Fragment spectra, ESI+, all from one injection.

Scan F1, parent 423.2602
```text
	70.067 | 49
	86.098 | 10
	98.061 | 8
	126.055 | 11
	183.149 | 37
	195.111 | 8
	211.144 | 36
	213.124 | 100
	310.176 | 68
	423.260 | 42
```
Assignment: Likely formula C21H34N4O5 ([M+H]+, ion C21H35N4O5+). (p = 0.99). RT = 3.6 min.
Ranked candidates for C21H34N4O5 [M+H]+: CC(C)CC(N)C(=O)N1CCCC1C(=O)N1CCCC1C(=O)N1CCCC1C(=O)O (in silico) (12%) | CCC(C)C(N)C(=O)N1CCCC1C(=O)N1CCCC1C(=O)N1CCCC1C(=O)O (in silico) (9%) | none of these (79%)
Annotated peaks: m/z 98.061 C5H8NO+ | m/z 126.055 C6H8NO2+ | m/z 183.149 C10H19N2O+ | m/z 211.144 C11H19N2O2+ | m/z 213.124 C10H17N2O3+ | m/z 310.176 C15H24N3O4+ (loss of C6H11NO) | m/z 423.260 precursor

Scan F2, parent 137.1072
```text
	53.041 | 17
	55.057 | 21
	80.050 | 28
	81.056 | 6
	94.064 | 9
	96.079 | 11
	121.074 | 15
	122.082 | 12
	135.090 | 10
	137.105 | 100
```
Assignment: C8H12N2, seen as [M+H]+. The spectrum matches 2,3,5,6-Tetramethylpyrazine, Cc1nc(C)c(C)nc1C (MSI level 2). RT = 3.7 min.
Annotated peaks: m/z 80.050 C5H6N+ (loss of C3H7N)

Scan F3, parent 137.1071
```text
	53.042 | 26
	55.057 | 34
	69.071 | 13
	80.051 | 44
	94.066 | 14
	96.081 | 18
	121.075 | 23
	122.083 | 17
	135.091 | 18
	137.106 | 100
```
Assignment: The ion is C8H13N2+. (p = 1.00). RT = 3.7 min.
Annotated peaks: m/z 80.051 C5H6N+ (loss of C3H7N) | m/z 94.066 C6H8N+ (loss of C2H5N) | m/z 96.081 C6H10N+ (loss of C2H3N) | m/z 121.075 C7H9N2+ (loss of CH4) | m/z 122.083 C7H10N2+• | m/z 137.106 precursor

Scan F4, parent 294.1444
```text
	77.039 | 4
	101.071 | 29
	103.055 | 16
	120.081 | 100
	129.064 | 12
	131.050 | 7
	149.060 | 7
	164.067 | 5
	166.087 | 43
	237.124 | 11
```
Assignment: The ion is C14H20N3O4+. (p = 1.00). RT = 3.8 min.
Annotated peaks: m/z 77.039 C6H5+ | m/z 101.071 C4H9N2O+ (loss of C10H11NO3) | m/z 103.055 C8H7+ (loss of C6H13N3O4) | m/z 120.081 C8H10N+ (loss of C6H10N2O4) | m/z 131.050 C9H7O+ (loss of C5H13N3O3) | m/z 149.060 C9H9O2+ (loss of C5H11N3O2) | m/z 164.067 C4H10N3O4+ (loss of C10H10) | m/z 166.087 C9H12NO2+ (loss of C5H8N2O2) | m/z 237.124 C12H17N2O3+ (loss of C2H3NO)

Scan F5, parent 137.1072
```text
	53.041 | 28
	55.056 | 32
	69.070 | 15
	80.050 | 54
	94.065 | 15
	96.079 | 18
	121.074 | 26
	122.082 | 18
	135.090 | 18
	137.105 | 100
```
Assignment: Neutral formula C8H12N2 ([M+H]+); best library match 2,3,5,6-Tetramethylpyrazine, SMILES Cc1nc(C)c(C)nc1C. RT = 3.8 min.
Annotated peaks: m/z 69.070 C5H9+ (loss of C3H4N2) | m/z 80.050 C5H6N+ (loss of C3H7N) | m/z 94.065 C6H8N+ (loss of C2H5N)

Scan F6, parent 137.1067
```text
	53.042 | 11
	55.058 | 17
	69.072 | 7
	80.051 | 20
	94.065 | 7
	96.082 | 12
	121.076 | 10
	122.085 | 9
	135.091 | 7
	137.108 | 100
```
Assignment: [M+H]+ of 2,3,5,6-Tetramethylpyrazine (C8H12N2); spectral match. Cc1nc(C)c(C)nc1C. RT = 3.8 min.
Annotated peaks: m/z 80.051 C5H6N+ (loss of C3H7N) | m/z 94.065 C6H8N+ (loss of C2H5N) | m/z 96.082 C6H10N+ (loss of C2H3N) | m/z 121.076 C7H9N2+ (loss of CH4) | m/z 122.085 C7H10N2+• | m/z 137.108 precursor

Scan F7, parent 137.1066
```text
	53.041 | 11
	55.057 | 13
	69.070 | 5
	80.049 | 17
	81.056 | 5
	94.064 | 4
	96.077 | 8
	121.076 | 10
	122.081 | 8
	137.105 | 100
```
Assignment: [M+H]+, C8H12N2, Cc1nc(C)c(C)nc1C, 2,3,5,6-Tetramethylpyrazine [level 2]. RT = 3.8 min.
Annotated peaks: m/z 69.070 C5H9+ (loss of C3H4N2) | m/z 80.049 C5H6N+ (loss of C3H7N) | m/z 121.076 C7H9N2+ (loss of CH4)

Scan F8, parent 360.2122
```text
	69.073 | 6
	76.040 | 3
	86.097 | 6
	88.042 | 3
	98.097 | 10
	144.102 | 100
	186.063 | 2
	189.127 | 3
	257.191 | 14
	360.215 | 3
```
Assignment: Likely formula C16H29N3O6 ([M+H]+, ion C16H30N3O6+). (p = 0.98). RT = 3.8 min.
Annotated peaks: m/z 86.097 C5H12N+ | m/z 98.097 C6H12N+ | m/z 144.102 C7H14NO2+ | m/z 360.215 precursor

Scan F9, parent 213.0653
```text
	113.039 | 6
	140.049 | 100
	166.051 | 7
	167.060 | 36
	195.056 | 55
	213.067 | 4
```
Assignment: Likely formula C12H8N2O2 ([M+H]+, ion C12H9N2O2+). (p = 0.99). RT = 3.9 min.
Annotated peaks: m/z 113.039 C9H5+ (loss of C3H4N2O2) | m/z 140.049 C10H6N+ (loss of C2H3NO2) | m/z 167.060 C11H7N2+ (loss of CH2O2) | m/z 195.056 C12H7N2O+ (loss of H2O) | m/z 213.067 precursor

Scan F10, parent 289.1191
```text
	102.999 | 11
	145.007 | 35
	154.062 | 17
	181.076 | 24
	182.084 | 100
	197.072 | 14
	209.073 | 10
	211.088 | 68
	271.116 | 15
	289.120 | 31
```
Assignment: Likely formula C15H16N2O4 ([M+H]+, ion C15H17N2O4+). (p = 0.94). RT = 4.0 min.
Ranked candidates for C15H16N2O4 [M+H]+: OCC(O)C(O)C(O)c1nccc2c1[nH]c1ccccc12 (in silico) (15%) | none of these (85%)
Annotated peaks: m/z 154.062 C8H10O3+• | m/z 181.076 C12H9N2+ (loss of C3H8O4) | m/z 182.084 C12H10N2+• | m/z 197.072 C12H9N2O+ (loss of C3H8O3) | m/z 211.088 C13H11N2O+ (loss of C2H6O3) | m/z 289.120 precursor

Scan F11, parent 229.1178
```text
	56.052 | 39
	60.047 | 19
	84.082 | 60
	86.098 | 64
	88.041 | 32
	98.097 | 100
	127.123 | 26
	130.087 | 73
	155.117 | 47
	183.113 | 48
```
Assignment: Likely formula C10H16N2O4 ([M+H]+, ion C10H17N2O4+). (p = 0.94). RT = 4.1 min.
Annotated peaks: m/z 84.082 C5H10N+ (loss of C5H7NO4) | m/z 98.097 C6H12N+ (loss of C4H5NO4) | m/z 127.123 C7H15N2+ (loss of C3H2O4) | m/z 130.087 C6H12NO2+ (loss of C4H5NO2) | m/z 155.117 C8H15N2O+ (loss of C2H2O3) | m/z 183.113 C9H15N2O2+ (loss of CH2O2)

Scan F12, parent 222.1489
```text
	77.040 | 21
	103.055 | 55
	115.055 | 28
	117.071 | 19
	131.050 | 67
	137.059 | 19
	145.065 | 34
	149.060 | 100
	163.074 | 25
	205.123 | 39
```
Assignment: The ion is C13H20NO2+. Class: Tetrahydroisoquinolines. (p = 1.00). RT = 4.1 min.
Annotated peaks: m/z 103.055 C8H7+ (loss of C5H13NO2) | m/z 115.055 C9H7+ (loss of C4H13NO2) | m/z 117.071 C9H9+ (loss of C4H11NO2) | m/z 137.059 C8H9O2+ (loss of C5H11N) | m/z 145.065 C10H9O+ (loss of C3H11NO) | m/z 149.060 C9H9O2+ (loss of C4H11N) | m/z 205.123 C13H17O2+ (loss of NH3)

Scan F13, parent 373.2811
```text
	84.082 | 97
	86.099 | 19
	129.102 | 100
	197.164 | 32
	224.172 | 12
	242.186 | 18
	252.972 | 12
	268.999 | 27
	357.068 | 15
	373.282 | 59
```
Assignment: Likely formula C18H36N4O4 ([M+H]+, ion C18H37N4O4+). (p = 0.97). RT = 4.1 min.
Annotated peaks: m/z 84.082 C5H10N+ | m/z 129.102 C6H13N2O+ | m/z 197.164 C11H21N2O+ (loss of C7H16N2O3) | m/z 242.186 C12H24N3O2+ (loss of C6H13NO2) | m/z 373.282 precursor

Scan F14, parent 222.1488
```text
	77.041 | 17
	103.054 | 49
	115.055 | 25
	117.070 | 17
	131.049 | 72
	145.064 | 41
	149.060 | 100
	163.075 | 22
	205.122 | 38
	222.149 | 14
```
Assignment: The ion is C13H20NO2+. (p = 1.00). RT = 4.1 min.
Annotated peaks: m/z 103.054 C8H7+ (loss of C5H13NO2) | m/z 115.055 C9H7+ (loss of C4H13NO2) | m/z 117.070 C9H9+ (loss of C4H11NO2) | m/z 145.064 C10H9O+ (loss of C3H11NO) | m/z 149.060 C9H9O2+ (loss of C4H11N) | m/z 163.075 C10H11O2+ (loss of C3H9N) | m/z 205.122 C13H17O2+ (loss of NH3) | m/z 222.149 precursor

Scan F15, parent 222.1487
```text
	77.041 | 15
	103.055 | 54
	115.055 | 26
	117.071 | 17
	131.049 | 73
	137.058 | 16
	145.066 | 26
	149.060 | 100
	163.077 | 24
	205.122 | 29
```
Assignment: The ion is C13H20NO2+. Class: Tetrahydroisoquinolines. (p = 1.00). RT = 4.1 min.
Annotated peaks: m/z 103.055 C8H7+ (loss of C5H13NO2) | m/z 115.055 C9H7+ (loss of C4H13NO2) | m/z 145.066 C10H9O+ (loss of C3H11NO) | m/z 149.060 C9H9O2+ (loss of C4H11N) | m/z 163.077 C10H11O2+ (loss of C3H9N) | m/z 205.122 C13H17O2+ (loss of NH3)

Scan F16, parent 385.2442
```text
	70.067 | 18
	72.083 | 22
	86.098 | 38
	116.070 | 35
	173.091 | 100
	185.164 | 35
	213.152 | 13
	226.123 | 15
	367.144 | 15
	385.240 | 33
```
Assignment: Likely formula C18H32N4O5 ([M+H]+, ion C18H33N4O5+). Class: Polypeptides. (p = 0.92). RT = 4.2 min.
Annotated peaks: m/z 116.070 C5H10NO2+ | m/z 173.091 C7H13N2O3+ | m/z 213.152 C15H19N+• | m/z 226.123 C15H16NO+ (loss of C3H17N3O4)

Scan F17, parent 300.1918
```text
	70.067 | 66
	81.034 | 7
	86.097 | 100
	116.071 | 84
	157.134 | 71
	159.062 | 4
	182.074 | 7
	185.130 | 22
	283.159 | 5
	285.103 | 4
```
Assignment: Likely formula C14H25N3O4 ([M+H]+, ion C14H26N3O4+). Class: Carboxylic acids and derivatives. (p = 0.97). RT = 4.2 min.
Ranked candidates for C14H25N3O4 [M+H]+: Ala-Ile-Pro, CCC(C)C(NC(=O)C(C)N)C(=O)N1CCCC1C(=O)O (11%) | Ala-Leu-Pro, CC(C)CC(NC(=O)C(C)N)C(=O)N1CCCC1C(=O)O (9%) | none of these (80%)
Annotated peaks: m/z 81.034 C5H5O+ | m/z 86.097 C5H12N+ | m/z 116.071 C5H10NO2+ (loss of C9H16N2O2) | m/z 157.134 C8H17N2O+ (loss of C6H9NO3) | m/z 185.130 C9H17N2O2+ (loss of C5H9NO2)

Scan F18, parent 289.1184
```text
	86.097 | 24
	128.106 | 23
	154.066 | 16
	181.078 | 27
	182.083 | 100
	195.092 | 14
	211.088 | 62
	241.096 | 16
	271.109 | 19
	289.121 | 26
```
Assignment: Likely formula C15H16N2O4 ([M+H]+, ion C15H17N2O4+). (p = 0.96). RT = 4.2 min.
Ranked candidates for C15H16N2O4 [M+H]+: OCC(O)C(O)C(O)c1nccc2c1[nH]c1ccccc12 (in silico) (15%) | none of these (85%)
Annotated peaks: m/z 86.097 C5H12N+ | m/z 154.066 C11H8N+ (loss of C4H9NO4) | m/z 181.078 C12H9N2+ (loss of C3H8O4) | m/z 182.083 C9H12NO3+ (loss of C6H5NO) | m/z 195.092 C13H11N2+ (loss of C2H6O4) | m/z 211.088 C13H11N2O+ (loss of C2H6O3) | m/z 271.109 C15H15N2O3+ (loss of H2O) | m/z 289.121 precursor

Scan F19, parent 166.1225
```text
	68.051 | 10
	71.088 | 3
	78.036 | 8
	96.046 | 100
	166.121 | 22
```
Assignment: The ion is C10H16NO+. (p = 1.00). RT = 4.2 min.
Annotated peaks: m/z 96.046 C5H6NO+ (loss of C5H10) | m/z 166.121 precursor

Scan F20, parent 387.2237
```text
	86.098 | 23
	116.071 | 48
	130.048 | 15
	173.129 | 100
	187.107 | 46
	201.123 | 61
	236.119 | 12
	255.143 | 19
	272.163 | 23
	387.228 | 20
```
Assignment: Likely formula C17H30N4O6 ([M+H]+, ion C17H31N4O6+). Class: Polypeptides. (p = 0.94). RT = 4.2 min.
Ranked candidates for C17H30N4O6 [M+H]+: CC(C)CC(NC(=O)C(N)CO)C(=O)NC(C)C(=O)N1CCCC1C(=O)O (in silico) (7%) | CCC(C)C(NC(=O)C(N)CO)C(=O)NC(C)C(=O)N1CCCC1C(=O)O (in silico) (5%) | none of these (88%)
Annotated peaks: m/z 116.071 C5H10NO2+ | m/z 173.129 C8H17N2O2+ | m/z 201.123 C9H17N2O3+ (loss of C8H14N2O3) | m/z 387.228 precursor

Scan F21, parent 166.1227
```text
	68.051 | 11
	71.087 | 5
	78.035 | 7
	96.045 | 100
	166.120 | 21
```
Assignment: The ion is C10H16NO+. (p = 1.00). RT = 4.2 min.
Annotated peaks: m/z 71.087 C5H11+ (loss of C5H5NO) | m/z 78.035 C5H4N+ (loss of C5H12O) | m/z 96.045 C5H6NO+ (loss of C5H10)

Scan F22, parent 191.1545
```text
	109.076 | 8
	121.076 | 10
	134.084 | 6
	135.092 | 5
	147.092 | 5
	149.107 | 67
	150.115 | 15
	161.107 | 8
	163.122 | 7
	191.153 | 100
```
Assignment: The ion is C12H19N2+. (p = 0.99). RT = 4.3 min.
Annotated peaks: m/z 109.076 C6H9N2+ (loss of C6H10) | m/z 121.076 C7H9N2+ (loss of C5H10) | m/z 135.092 C8H11N2+ (loss of C4H8) | m/z 147.092 C9H11N2+ (loss of C3H8) | m/z 149.107 C9H13N2+ (loss of C3H6) | m/z 150.115 C9H14N2+• | m/z 161.107 C10H13N2+ (loss of C2H6) | m/z 163.122 C10H15N2+ (loss of C2H4) | m/z 191.153 precursor

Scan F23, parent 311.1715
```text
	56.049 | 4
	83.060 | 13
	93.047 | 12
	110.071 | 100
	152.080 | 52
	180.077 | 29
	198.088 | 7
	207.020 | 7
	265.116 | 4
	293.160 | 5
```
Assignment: Likely formula C14H22N4O4 ([M+H]+, ion C14H23N4O4+). Class: Carboxylic acids and derivatives. (p = 0.97). RT = 4.3 min.
Annotated peaks: m/z 56.049 C3H6N+ | m/z 83.060 C4H7N2+ | m/z 110.071 C5H8N3+ | m/z 180.077 C8H10N3O2+ (loss of C6H13NO2) | m/z 198.088 C8H12N3O3+ (loss of C6H11NO) | m/z 293.160 C14H21N4O3+ (loss of H2O)

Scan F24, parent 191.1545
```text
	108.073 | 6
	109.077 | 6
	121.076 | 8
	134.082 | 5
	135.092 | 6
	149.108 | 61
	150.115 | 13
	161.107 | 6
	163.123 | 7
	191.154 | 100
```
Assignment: The ion is C12H19N2+. (p = 0.99). RT = 4.3 min.
Annotated peaks: m/z 109.077 C6H9N2+ (loss of C6H10) | m/z 121.076 C7H9N2+ (loss of C5H10) | m/z 135.092 C8H11N2+ (loss of C4H8) | m/z 149.108 C9H13N2+ (loss of C3H6) | m/z 150.115 C9H14N2+• | m/z 161.107 C10H13N2+ (loss of C2H6) | m/z 163.123 C10H15N2+ (loss of C2H4) | m/z 191.154 precursor

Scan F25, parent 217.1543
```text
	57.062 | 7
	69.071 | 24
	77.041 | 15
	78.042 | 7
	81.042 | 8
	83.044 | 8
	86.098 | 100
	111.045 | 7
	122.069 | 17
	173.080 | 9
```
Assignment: Unassigned. RT = 4.3 min

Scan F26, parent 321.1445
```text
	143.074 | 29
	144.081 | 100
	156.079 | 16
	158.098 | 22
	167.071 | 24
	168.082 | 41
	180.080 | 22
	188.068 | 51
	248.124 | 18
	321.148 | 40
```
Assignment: Likely formula C16H20N2O5 ([M+H]+, ion C16H21N2O5+). (p = 0.94). RT = 4.4 min.
Annotated peaks: m/z 143.074 C10H9N+• | m/z 144.081 C10H10N+ (loss of C6H11NO5) | m/z 167.071 C9H11O3+ (loss of C7H10N2O2) | m/z 168.082 C12H10N+ (loss of C4H11NO5) | m/z 180.080 C13H10N+ (loss of C3H11NO5) | m/z 321.148 precursor

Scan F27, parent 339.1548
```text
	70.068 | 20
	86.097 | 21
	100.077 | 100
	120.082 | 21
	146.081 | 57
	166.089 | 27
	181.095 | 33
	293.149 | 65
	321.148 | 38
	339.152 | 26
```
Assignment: Likely formula C16H22N2O6 ([M+H]+, ion C16H23N2O6+). Class: Carboxylic acids and derivatives. (p = 0.93). RT = 4.4 min.
Annotated peaks: m/z 86.097 C5H12N+ | m/z 100.077 C5H10NO+ | m/z 120.082 C8H10N+ | m/z 146.081 C6H12NO3+ (loss of C10H11NO3) | m/z 293.149 C15H21N2O4+ (loss of CH2O2) | m/z 339.152 precursor

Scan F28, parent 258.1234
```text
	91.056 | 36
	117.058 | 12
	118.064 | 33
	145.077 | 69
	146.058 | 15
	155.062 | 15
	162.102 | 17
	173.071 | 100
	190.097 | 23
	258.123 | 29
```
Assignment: Likely formula C14H15N3O2 ([M+H]+, ion C14H16N3O2+). (p = 0.92). RT = 4.8 min.
Annotated peaks: m/z 117.058 C8H7N+• | m/z 118.064 C8H8N+ (loss of C6H8N2O2) | m/z 145.077 C9H9N2+ (loss of C5H7NO2) | m/z 162.102 C9H12N3+ (loss of C5H4O2) | m/z 173.071 C10H9N2O+ (loss of C4H7NO) | m/z 190.097 C10H12N3O+ (loss of C4H4O) | m/z 258.123 precursor

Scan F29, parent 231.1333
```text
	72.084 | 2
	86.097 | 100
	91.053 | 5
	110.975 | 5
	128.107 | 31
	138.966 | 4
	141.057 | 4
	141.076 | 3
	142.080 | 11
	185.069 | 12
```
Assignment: Likely formula C10H18N2O4 ([M+H]+, ion C10H19N2O4+). (p = 0.96). RT = 5.0 min.
Annotated peaks: m/z 86.097 C5H12N+ (loss of C5H7NO4) | m/z 128.107 C7H14NO+ (loss of C3H5NO3) | m/z 185.069 C8H11NO4+•

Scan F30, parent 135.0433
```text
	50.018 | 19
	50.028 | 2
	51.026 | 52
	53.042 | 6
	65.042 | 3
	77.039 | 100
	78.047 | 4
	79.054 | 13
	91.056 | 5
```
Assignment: The ion is C8H7O2+. (p = 0.98). RT = 5.0 min.
Annotated peaks: m/z 77.039 C6H5+ (loss of C2H2O2) | m/z 79.054 C6H7+ (loss of C2O2)

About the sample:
Source given for the study: vinegar
MS platform: Agilent 5977B,  TripleTOF5600
Material: commercial vinegar
Dataset: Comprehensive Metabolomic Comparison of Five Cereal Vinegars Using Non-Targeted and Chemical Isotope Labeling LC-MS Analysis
